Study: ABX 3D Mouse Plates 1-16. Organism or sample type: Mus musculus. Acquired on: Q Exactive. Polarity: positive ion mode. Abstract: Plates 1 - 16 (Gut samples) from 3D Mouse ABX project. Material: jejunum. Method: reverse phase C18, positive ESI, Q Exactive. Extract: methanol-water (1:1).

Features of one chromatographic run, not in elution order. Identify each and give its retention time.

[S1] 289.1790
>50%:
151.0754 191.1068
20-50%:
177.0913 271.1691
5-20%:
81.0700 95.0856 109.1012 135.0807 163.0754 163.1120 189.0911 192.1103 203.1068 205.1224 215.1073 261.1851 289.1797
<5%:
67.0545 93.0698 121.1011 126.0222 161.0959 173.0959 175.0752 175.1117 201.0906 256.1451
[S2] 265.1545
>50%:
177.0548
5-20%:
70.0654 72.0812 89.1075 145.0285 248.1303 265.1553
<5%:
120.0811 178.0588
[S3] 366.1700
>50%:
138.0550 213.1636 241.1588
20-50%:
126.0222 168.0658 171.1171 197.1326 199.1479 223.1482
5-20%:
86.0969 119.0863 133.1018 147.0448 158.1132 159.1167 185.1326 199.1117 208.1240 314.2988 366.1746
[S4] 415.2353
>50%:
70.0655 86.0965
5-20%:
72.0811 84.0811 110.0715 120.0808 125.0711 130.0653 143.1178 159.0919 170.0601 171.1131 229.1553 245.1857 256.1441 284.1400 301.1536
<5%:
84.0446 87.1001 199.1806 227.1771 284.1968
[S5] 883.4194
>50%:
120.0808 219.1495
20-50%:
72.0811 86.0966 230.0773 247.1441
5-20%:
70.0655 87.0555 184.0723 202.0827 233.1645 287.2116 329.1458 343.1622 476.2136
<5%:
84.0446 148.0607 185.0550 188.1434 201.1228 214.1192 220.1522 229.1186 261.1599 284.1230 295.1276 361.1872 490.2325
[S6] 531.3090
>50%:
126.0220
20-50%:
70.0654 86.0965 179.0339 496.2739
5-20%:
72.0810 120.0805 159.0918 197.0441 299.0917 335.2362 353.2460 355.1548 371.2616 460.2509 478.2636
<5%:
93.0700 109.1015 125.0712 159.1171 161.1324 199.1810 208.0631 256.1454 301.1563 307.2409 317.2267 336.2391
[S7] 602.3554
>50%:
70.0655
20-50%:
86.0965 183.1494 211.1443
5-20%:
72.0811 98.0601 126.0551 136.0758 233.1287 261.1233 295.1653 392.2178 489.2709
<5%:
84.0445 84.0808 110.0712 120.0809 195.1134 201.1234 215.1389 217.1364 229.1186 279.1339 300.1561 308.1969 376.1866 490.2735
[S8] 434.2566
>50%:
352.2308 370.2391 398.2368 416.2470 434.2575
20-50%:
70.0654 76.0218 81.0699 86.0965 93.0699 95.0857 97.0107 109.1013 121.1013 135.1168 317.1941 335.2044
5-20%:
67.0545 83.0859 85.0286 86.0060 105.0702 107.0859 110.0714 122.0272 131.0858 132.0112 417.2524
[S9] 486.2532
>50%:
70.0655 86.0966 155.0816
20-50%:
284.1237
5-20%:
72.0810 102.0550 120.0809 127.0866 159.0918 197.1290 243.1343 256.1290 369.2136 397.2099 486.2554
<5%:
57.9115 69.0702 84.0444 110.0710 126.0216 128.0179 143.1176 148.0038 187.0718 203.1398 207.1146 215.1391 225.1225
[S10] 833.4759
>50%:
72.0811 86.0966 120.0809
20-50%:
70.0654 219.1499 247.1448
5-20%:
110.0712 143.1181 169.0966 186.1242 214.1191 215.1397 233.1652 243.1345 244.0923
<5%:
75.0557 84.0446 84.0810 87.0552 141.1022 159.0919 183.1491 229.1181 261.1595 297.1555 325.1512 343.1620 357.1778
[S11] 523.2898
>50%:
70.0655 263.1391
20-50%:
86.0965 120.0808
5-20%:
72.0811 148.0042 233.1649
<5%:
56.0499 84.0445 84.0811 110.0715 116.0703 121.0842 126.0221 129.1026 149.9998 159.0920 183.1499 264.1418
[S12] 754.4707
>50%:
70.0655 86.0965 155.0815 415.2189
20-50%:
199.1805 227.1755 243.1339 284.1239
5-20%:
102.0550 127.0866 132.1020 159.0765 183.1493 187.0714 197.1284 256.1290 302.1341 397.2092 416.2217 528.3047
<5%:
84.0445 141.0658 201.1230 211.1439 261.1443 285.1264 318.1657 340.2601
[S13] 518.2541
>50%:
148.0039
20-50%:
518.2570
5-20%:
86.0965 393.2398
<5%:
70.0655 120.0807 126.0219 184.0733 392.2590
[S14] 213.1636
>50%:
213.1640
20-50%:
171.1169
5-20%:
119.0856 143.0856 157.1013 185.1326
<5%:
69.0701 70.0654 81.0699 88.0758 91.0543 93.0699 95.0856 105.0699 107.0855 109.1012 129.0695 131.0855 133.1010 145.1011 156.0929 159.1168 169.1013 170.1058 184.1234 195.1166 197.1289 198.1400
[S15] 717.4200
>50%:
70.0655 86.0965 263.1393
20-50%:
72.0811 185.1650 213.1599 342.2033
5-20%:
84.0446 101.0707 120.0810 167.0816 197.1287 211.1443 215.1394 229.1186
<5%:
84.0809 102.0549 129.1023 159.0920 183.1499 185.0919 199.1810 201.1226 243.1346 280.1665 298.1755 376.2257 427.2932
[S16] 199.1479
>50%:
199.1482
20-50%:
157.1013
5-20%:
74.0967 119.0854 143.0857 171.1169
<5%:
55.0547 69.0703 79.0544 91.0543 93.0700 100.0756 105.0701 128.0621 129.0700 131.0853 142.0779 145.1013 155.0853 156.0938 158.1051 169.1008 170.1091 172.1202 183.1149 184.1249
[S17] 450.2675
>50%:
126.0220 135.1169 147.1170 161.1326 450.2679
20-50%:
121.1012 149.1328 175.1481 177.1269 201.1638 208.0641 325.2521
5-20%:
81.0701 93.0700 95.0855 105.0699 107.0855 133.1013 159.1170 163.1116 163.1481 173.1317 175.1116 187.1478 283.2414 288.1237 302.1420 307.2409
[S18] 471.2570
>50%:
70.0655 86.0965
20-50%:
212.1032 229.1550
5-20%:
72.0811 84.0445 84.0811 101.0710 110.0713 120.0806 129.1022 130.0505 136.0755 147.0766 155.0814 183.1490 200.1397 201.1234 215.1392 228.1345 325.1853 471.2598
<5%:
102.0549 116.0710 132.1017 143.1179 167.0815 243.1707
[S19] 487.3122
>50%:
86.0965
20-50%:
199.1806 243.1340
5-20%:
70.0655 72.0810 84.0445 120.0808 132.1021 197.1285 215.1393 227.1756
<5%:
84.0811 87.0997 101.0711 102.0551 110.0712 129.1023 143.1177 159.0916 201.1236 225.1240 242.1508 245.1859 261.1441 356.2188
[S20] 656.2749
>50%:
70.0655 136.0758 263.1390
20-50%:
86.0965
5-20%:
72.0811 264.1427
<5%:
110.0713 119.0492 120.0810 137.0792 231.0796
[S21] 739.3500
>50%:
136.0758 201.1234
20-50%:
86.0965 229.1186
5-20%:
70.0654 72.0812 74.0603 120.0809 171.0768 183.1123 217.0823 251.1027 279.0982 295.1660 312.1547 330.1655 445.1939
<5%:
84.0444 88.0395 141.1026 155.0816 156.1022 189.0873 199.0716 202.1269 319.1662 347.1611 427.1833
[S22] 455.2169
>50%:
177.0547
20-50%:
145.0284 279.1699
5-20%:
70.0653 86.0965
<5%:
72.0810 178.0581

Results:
S1 (289.1790): The ion is C18H25O3+. tR 4.2 min.
Peaks:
- 81.0700: C6H9+
- 95.0856: C7H11+
- 109.1012: C8H13+
- 135.0807: C9H11O+
- 151.0754: C9H11O2+
- 163.0754: C10H11O2+
- 163.1120: C11H15O+
- 175.0752: C11H11O2+
- 177.0913: C11H13O2+
- 189.0911: C12H13O2+
- 191.1068: C12H15O2+ (C6H10O lost)
- 203.1068: C13H15O2+ (C5H10O lost)
- 205.1224: C13H17O2+ (C5H8O lost)
- 215.1073: C14H15O2+ (C4H10O lost)
- 261.1851: C17H25O2+ (CO lost)
- 271.1691: C18H23O2+ (H2O lost)
- 289.1797: precursor
S2 (265.1545): Feruloylputrescine, C14H20N2O3, [M+H]+, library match (level 2). SMILES COc1cc(C=CC(=O)NCCCCN)ccc1O A positional isomer or stereoisomer could give the same spectrum. Compound class: Phenylpropanoids and polyketides > Cinnamic acids and derivatives. tR 3.7 min.
Peaks:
- 72.0812: C4H10N+ from *CCCCN
- 89.1075: C4H13N2+ from *NCCCCN
- 145.0285: C9H5O2+
- 177.0548: C10H9O3+ feruloyl acylium
- 265.1553: precursor
S3 (366.1700): The ion is best explained as C22H24NO4+. tR 4.2 min.
Peaks:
- 86.0969: C5H12N+
- 119.0863: C9H11+
- 133.1018: C10H13+
- 138.0550: C7H8NO2+
- 147.0448: C9H7O2+
- 159.1167: C12H15+
- 168.0658: C8H10NO3+
- 171.1171: C13H15+
- 185.1326: C14H17+
- 197.1326: C15H17+
- 199.1117: C14H15O+
- 199.1479: C15H19+
- 213.1636: C16H21+
- 223.1482: C17H19+
- 241.1588: C17H21O+
- 366.1746: precursor
S4 (415.2353): C22H31N4O4+; most likely C22H30N4O4 as [M+H]+. No structure assigned. tR 3.3 min.
Candidates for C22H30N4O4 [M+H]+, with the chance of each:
- CCC(C)C(NC(=O)C1CCCN1C(=O)C(N)Cc1c[nH]c2ccccc12)C(=O)O: 0.49
- CC(C)CC(NC(=O)C1CCCN1C(=O)C(N)Cc1c[nH]c2ccccc12)C(=O)O: 0.05
- other: 0.46
Peaks:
- 70.0655: C4H8N+
- 72.0811: C4H10N+
- 84.0446: C4H6NO+
- 84.0811: C5H10N+
- 86.0965: C5H12N+
- 110.0715: C5H8N3+
- 120.0808: C8H10N+
- 125.0711: C6H9N2O+
- 130.0653: C9H8N+
- 143.1178: C7H15N2O+
- 159.0919: C10H11N2+
- 170.0601: C11H8NO+
- 171.1131: C8H15N2O2+
- 199.1806: C11H23N2O+
- 229.1553: C11H21N2O3+
- 245.1857: C12H25N2O3+
- 256.1441: C15H18N3O+
- 284.1400: C16H18N3O2+
- 301.1536: C17H21N2O3+
S5 (883.4194): C42H59N8O13+; most likely C42H58N8O13 as [M+H]+. No structure assigned. Class: Carboxylic acids and derivatives. tR 3.4 min.
Candidates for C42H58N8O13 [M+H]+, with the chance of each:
- CCC(C)C(NC(=O)C(CC(=O)O)NC(=O)C(CC(N)=O)NC(=O)C(NC(=O)C(N)Cc1ccccc1)C(C)C)C(=O)NC(Cc1ccccc1)C(=O)NC(CCC(=O)O)C(=O)O (in silico): 0.11
- other: 0.89
Peaks:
- 70.0655: C4H8N+
- 72.0811: C4H10N+
- 86.0966: C5H12N+
- 87.0555: C3H7N2O+
- 120.0808: C8H10N+
- 184.0723: C7H10N3O3+
- 201.1228: C9H17N2O3+
- 219.1495: C13H19N2O+
- 230.0773: C8H12N3O5+
- 233.1645: C14H21N2O+
- 247.1441: C14H19N2O2+
- 287.2116: C18H27N2O+
S6 (531.3090): C26H47N2O7S+; most likely C26H43NO7S as [M+NH4]+. No structure assigned. tR 3.8 min.
Candidates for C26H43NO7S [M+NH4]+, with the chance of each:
- CC(CCC(=O)NCCS(=O)(=O)O)C1CCC2C3C(=O)C(O)C4CC(O)CCC4(C)C3CCC12C (in silico): 0.13
- 7-oxo-taurodeoxycholate, CC(CCC(=O)NCCS(=O)(=O)O)C1CCC2C3C(=O)CC4CC(O)CCC4(C)C3CC(O)C12C: 0.09
- CC(CCC(=O)NCCS(=O)(=O)O)C1CCC2C3C(=O)CC4C(O)C(O)CCC4(C)C3CCC12C (in silico): 0.03
- other: 0.75
Peaks:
- 70.0654: C4H8N+
- 72.0810: C4H10N+
- 86.0965: C5H12N+
- 120.0805: C8H10N+
- 126.0220: C2H8NO3S+
- 159.0918: C10H11N2+
- 159.1171: C12H15+
- 179.0339: C9H7O4+
- 197.0441: C9H9O5+
- 299.0917: C9H19N2O7S+
- 353.2460: C16H37N2O4S+
- 355.1548: C13H27N2O7S+
- 371.2616: C21H39O3S+
- 460.2509: C26H38NO4S+ (H9NO3 lost)
- 478.2636: C26H40NO5S+ (2 H2O + NH3 lost)
- 496.2739: C26H42NO6S+ (H2O + NH3 lost)
S7 (602.3554): C31H48N5O7+; most likely C31H47N5O7 as [M+H]+. No structure assigned. tR 3.3 min.
Peaks:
- 70.0655: C4H8N+
- 72.0811: C4H10N+
- 86.0965: C5H12N+
- 98.0601: C5H8NO+
- 120.0809: C8H10N+
- 126.0551: C6H8NO2+
- 136.0758: C8H10NO+
- 183.1494: C10H19N2O+
- 201.1234: C9H17N2O3+
- 211.1443: C11H19N2O2+
- 233.1287: C13H17N2O2+
- 261.1233: C14H17N2O3+
- 295.1653: C15H23N2O4+
- 392.2178: C20H30N3O5+
- 489.2709: C25H37N4O6+
S8 (434.2566): C21H40NO6S+; most likely C21H39NO6S as [M+H]+. No structure assigned. tR 3.8 min.
Peaks:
- 67.0545: C5H7+
- 70.0654: C4H8N+
- 76.0218: C2H6NS+
- 81.0699: C6H9+
- 83.0859: C6H11+
- 85.0286: C4H5O2+
- 86.0060: C3H4NS+
- 86.0965: C5H12N+
- 93.0699: C7H9+
- 95.0857: C7H11+
- 97.0107: C5H5S+
- 105.0702: C8H9+
- 107.0859: C8H11+
- 109.1013: C8H13+
- 121.1013: C9H13+
- 122.0272: C3H8NO2S+
- 131.0858: C10H11+
- 132.0112: C4H6NO2S+
- 135.1168: C10H15+
- 317.1941: C20H29OS+
- 335.2044: C20H31O2S+ (CH9NO4 lost)
- 352.2308: C20H34NO2S+ (CH6O4 lost)
- 398.2368: C21H36NO4S+ (2 H2O lost)
- 416.2470: C21H38NO5S+ (H2O lost)
- 434.2575: precursor
S9 (486.2532): C21H36N5O8+; most likely C21H35N5O8 as [M+H]+. No structure assigned. Class: Polypeptides. tR 3.7 min.
Candidates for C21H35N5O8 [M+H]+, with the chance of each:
- CCC(C)C(NC(=O)C(CCC(=O)O)NC(=O)CNC(=O)C1CCCN1)C(=O)NC(C)C(=O)O (in silico): 0.07
- CC(C)CC(NC(=O)C(CCC(=O)O)NC(=O)CNC(=O)C1CCCN1)C(=O)NC(C)C(=O)O (in silico): 0.03
- other: 0.90
Peaks:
- 70.0655: C4H8N+
- 72.0810: C4H10N+
- 84.0444: C4H6NO+
- 86.0966: C5H12N+
- 102.0550: C4H8NO2+
- 110.0710: C5H8N3+
- 120.0809: C8H10N+
- 127.0866: C6H11N2O+
- 143.1176: C7H15N2O+
- 155.0816: C7H11N2O2+
- 159.0918: C10H11N2+
- 187.0718: C7H11N2O4+
- 197.1290: C10H17N2O2+
- 203.1398: C9H19N2O3+
- 215.1391: C10H19N2O3+
- 243.1343: C11H19N2O4+
- 256.1290: C11H18N3O4+
- 284.1237: C12H18N3O5+
- 369.2136: C17H29N4O5+
- 486.2554: precursor
S10 (833.4759): The ion is C40H65N8O11+. Class: Carboxylic acids and derivatives. tR 3.7 min.
Peaks:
- 70.0654: C4H8N+
- 72.0811: C4H10N+
- 84.0446: C4H6NO+
- 86.0966: C5H12N+
- 87.0552: C3H7N2O+
- 110.0712: C5H8N3+
- 120.0809: C8H10N+
- 143.1181: C7H15N2O+
- 159.0919: C10H11N2+
- 169.0966: C8H13N2O2+
- 186.1242: C8H16N3O2+
- 214.1191: C9H16N3O3+
- 215.1397: C10H19N2O3+
- 219.1499: C13H19N2O+
- 233.1652: C14H21N2O+
- 244.0923: C9H14N3O5+
- 247.1448: C14H19N2O2+
S11 (523.2898): The ion is C29H39N4O5+. tR 3.7 min.
Peaks:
- 70.0655: C4H8N+
- 72.0811: C4H10N+
- 86.0965: C5H12N+
- 120.0808: C8H10N+
- 233.1649: C14H21N2O+
- 263.1391: C14H19N2O3+
S12 (754.4707): C36H64N7O10+; most likely C36H63N7O10 as [M+H]+. No structure assigned. tR 3.7 min.
Peaks:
- 70.0655: C4H8N+
- 86.0965: C5H12N+
- 102.0550: C4H8NO2+
- 127.0866: C6H11N2O+
- 132.1020: C6H14NO2+
- 155.0815: C7H11N2O2+
- 159.0765: C6H11N2O3+
- 183.1493: C10H19N2O+
- 187.0714: C7H11N2O4+
- 197.1284: C10H17N2O2+
- 199.1805: C11H23N2O+
- 227.1755: C12H23N2O2+
- 243.1339: C11H19N2O4+
- 256.1290: C11H18N3O4+
- 261.1443: C11H21N2O5+
- 284.1239: C12H18N3O5+
- 302.1341: C12H20N3O6+
- 318.1657: C13H24N3O6+
- 397.2092: C18H29N4O6+
- 415.2189: C18H31N4O7+
S13 (518.2541): C26H41NNaO6S+; most likely C26H41NO6S as [M+Na]+. No structure assigned. Class: Steroids and steroid derivatives. tR 3.9 min.
Peaks:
- 70.0655: C4H8N+
- 86.0965: C5H12N+
- 393.2398: C24H34NaO3+
- 518.2570: precursor
S14 (213.1636): The ion is C16H21+. tR 4.1 min.
Peaks:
- 69.0701: C5H9+
- 81.0699: C6H9+
- 91.0543: C7H7+
- 93.0699: C7H9+
- 95.0856: C7H11+
- 105.0699: C8H9+
- 107.0855: C8H11+
- 109.1012: C8H13+
- 119.0856: C9H11+ (C7H10 lost)
- 129.0695: C10H9+ (C6H12 lost)
- 131.0855: C10H11+ (C6H10 lost)
- 133.1010: C10H13+ (C6H8 lost)
- 143.0856: C11H11+ (C5H10 lost)
- 145.1011: C11H13+ (C5H8 lost)
- 157.1013: C12H13+ (C4H8 lost)
- 159.1168: C12H15+ (C4H6 lost)
- 169.1013: C13H13+ (C3H8 lost)
- 171.1169: C13H15+ (C3H6 lost)
- 185.1326: C14H17+ (C2H4 lost)
- 198.1400: C15H18+•
- 213.1640: precursor
S15 (717.4200): C36H57N6O9+; most likely C36H56N6O9 as [M+H]+. No structure assigned. Class: Carboxylic acids and derivatives. tR 3.7 min.
Candidates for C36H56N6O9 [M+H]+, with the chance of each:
- CCC(C)C(N)C(=O)NC(C(=O)NC(CCC(=O)O)C(=O)NC(C(=O)N1CCCC1C(=O)NC(Cc1ccccc1)C(=O)O)C(C)CC)C(C)C (in silico): 0.10
- other: 0.90
Peaks:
- 70.0655: C4H8N+
- 72.0811: C4H10N+
- 84.0446: C4H6NO+
- 86.0965: C5H12N+
- 101.0707: C4H9N2O+
- 120.0810: C8H10N+
- 167.0816: C8H11N2O2+
- 183.1499: C10H19N2O+
- 185.1650: C10H21N2O+
- 197.1287: C10H17N2O2+
- 211.1443: C11H19N2O2+
- 213.1599: C11H21N2O2+
- 215.1394: C10H19N2O3+
- 229.1186: C10H17N2O4+
- 263.1393: C14H19N2O3+
- 342.2033: C16H28N3O5+
S16 (199.1479): The ion is C15H19+. tR 4.1 min.
Peaks:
- 55.0547: C4H7+
- 93.0700: C7H9+
- 105.0701: C8H9+ (C7H10 lost)
- 119.0854: C9H11+ (C6H8 lost)
- 129.0700: C10H9+ (C5H10 lost)
- 131.0853: C10H11+ (C5H8 lost)
- 143.0857: C11H11+ (C4H8 lost)
- 145.1013: C11H13+ (C4H6 lost)
- 157.1013: C12H13+ (C3H6 lost)
- 171.1169: C13H15+ (C2H4 lost)
- 184.1249: C14H16+•
- 199.1482: precursor
S17 (450.2675): The ion is C25H40NO4S+. Class: Steroids and steroid derivatives. tR 4.1 min.
Peaks:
- 81.0701: C6H9+
- 93.0700: C7H9+
- 95.0855: C7H11+
- 105.0699: C8H9+
- 107.0855: C8H11+
- 121.1012: C9H13+
- 126.0220: C2H8NO3S+
- 133.1013: C10H13+
- 135.1169: C10H15+
- 147.1170: C11H15+
- 149.1328: C11H17+
- 159.1170: C12H15+
- 161.1326: C12H17+
- 163.1116: C11H15O+
- 163.1481: C12H19+
- 173.1317: C13H17+
- 175.1116: C12H15O+
- 175.1481: C13H19+
- 177.1269: C12H17O+
- 187.1478: C14H19+
- 201.1638: C15H21+
- 208.0641: C7H14NO4S+
- 283.2414: C21H31+
- 288.1237: C16H18NO4+
- 302.1420: C14H24NO4S+
- 307.2409: C23H31+
- 325.2521: C23H33O+
- 450.2679: precursor
S18 (471.2570): C20H35N6O7+; most likely C20H34N6O7 as [M+H]+. No structure assigned. Class: Polypeptides. tR 3.4 min.
Candidates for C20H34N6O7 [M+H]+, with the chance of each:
- CCC(C)C(NC(=O)C(CC(N)=O)NC(=O)C1CCCN1)C(=O)NC(CCC(N)=O)C(=O)O (in silico): 0.07
- CC(C)CC(NC(=O)C(CC(N)=O)NC(=O)C1CCCN1)C(=O)NC(CCC(N)=O)C(=O)O (in silico): 0.04
- other: 0.89
Peaks:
- 70.0655: C4H8N+
- 72.0811: C4H10N+
- 84.0445: C4H6NO+
- 84.0811: C5H10N+
- 86.0965: C5H12N+
- 101.0710: C4H9N2O+
- 110.0713: C5H8N3+
- 120.0806: C8H10N+
- 130.0505: C5H8NO3+
- 136.0755: C8H10NO+
- 147.0766: C5H11N2O3+
- 155.0814: C7H11N2O2+
- 183.1490: C10H19N2O+
- 200.1397: C9H18N3O2+
- 201.1234: C9H17N2O3+
- 212.1032: C9H14N3O3+
- 215.1392: C10H19N2O3+
- 228.1345: C10H18N3O3+
- 229.1550: C11H21N2O3+
- 471.2598: precursor
S19 (487.3122): C23H43N4O7+; most likely C23H42N4O7 as [M+H]+. No structure assigned. tR 3.3 min.
Peaks:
- 70.0655: C4H8N+
- 72.0810: C4H10N+
- 84.0445: C4H6NO+
- 84.0811: C5H10N+
- 86.0965: C5H12N+
- 102.0551: C4H8NO2+
- 120.0808: C8H10N+
- 132.1021: C6H14NO2+
- 197.1285: C10H17N2O2+
- 199.1806: C11H23N2O+
- 215.1393: C10H19N2O3+
- 227.1756: C12H23N2O2+
- 243.1340: C11H19N2O4+
- 261.1441: C11H21N2O5+
S20 (656.2749): The ion is C32H42N5O8S+. Class: Carboxylic acids and derivatives. tR 3.8 min.
Peaks:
- 70.0655: C4H8N+
- 72.0811: C4H10N+
- 86.0965: C5H12N+
- 136.0758: C8H10NO+
- 263.1390: C14H19N2O3+
S21 (739.3500): C33H51N6O13+; most likely C33H50N6O13 as [M+H]+. No structure assigned. tR 3.4 min.
Peaks:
- 70.0654: C4H8N+
- 72.0812: C4H10N+
- 74.0603: C3H8NO+
- 86.0965: C5H12N+
- 88.0395: C3H6NO2+
- 120.0809: C8H10N+
- 136.0758: C8H10NO+
- 141.1026: C7H13N2O+
- 155.0816: C7H11N2O2+
- 171.0768: C7H11N2O3+
- 183.1123: C9H15N2O2+
- 201.1234: C9H17N2O3+
- 217.0823: C8H13N2O5+
- 229.1186: C10H17N2O4+
- 251.1027: C12H15N2O4+
- 312.1547: C14H22N3O5+
- 330.1655: C14H24N3O6+
- 427.1833: C18H27N4O8+
- 445.1939: C18H29N4O9+
S22 (455.2169): C25H31N2O6+; most likely C25H30N2O6 as [M+H]+. No structure assigned. Class: Cinnamic acids and derivatives. tR 3.9 min.
Candidates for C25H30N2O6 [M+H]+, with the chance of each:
- COc1cc(C=CC(=O)NCCCCCNC(=O)C=Cc2ccc(O)c(OC)c2)ccc1O (in silico): 0.21
- other: 0.79
Peaks:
- 70.0653: C4H8N+
- 86.0965: C5H12N+
- 145.0284: C9H5O2+
- 177.0547: C10H9O3+
- 279.1699: C15H23N2O3+
